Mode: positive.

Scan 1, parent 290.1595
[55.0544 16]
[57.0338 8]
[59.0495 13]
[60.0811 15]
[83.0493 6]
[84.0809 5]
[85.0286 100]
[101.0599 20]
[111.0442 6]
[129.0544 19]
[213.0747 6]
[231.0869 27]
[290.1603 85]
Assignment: Assigned ions: 231.0869 C10H15O6+, 129.0544 C6H9O3+, 101.0599 C5H9O2+, 85.0286 C4H5O2+, 60.0811 C3H10N+, 55.0544 C4H7+. [M+H]+ of CAR 6:1;O2, C13H23NO6; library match, given at the level the spectrum supports. The places of the oxygens and of any double bond are not determined. Compound class: acylcarnitine. RT 10.3 min.

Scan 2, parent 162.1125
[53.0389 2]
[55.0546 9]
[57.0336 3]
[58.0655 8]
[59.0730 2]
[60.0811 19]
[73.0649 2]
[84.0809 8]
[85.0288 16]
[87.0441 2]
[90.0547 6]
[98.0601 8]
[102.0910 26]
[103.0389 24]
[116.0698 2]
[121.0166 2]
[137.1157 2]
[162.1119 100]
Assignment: The precursor loses C3H9N (trimethylamine) to 103.0389. Diagnostic: 60.0811 protonated trimethylamine. Tentative: Carnitine (C7H15NO3, [M+H]+), C[N+](C)(C)CC(O)CC(=O)[O-], or a close isomer. (Organic nitrogen compounds / Organonitrogen compounds). RT 10.8 min.

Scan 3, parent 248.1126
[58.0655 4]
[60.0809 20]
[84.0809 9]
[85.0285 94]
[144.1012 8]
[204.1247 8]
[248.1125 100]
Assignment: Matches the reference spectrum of Malonylcarnitine. Formula C10H17NO6, ion [M+H]+, structure C(C(=O)[O-])C(C[N+](C)(C)C)OC(=O)CC(=O)O. (Lipids and lipid-like molecules / Fatty Acyls). RT 10.8 min.

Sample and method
Sample origin: Homo sapiens
Acquired on: Q Exactive
Preparation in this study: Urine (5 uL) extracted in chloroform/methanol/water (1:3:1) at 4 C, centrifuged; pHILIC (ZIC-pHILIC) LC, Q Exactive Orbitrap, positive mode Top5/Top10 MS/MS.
Extract: chloroform/methanol/water (1:3:1)
Smoking: NonSmoker
Clinical group: resistant hypertension patients
Method: pHILIC, Q Exactive, positive mode MS/MS
Material: urine
Dataset: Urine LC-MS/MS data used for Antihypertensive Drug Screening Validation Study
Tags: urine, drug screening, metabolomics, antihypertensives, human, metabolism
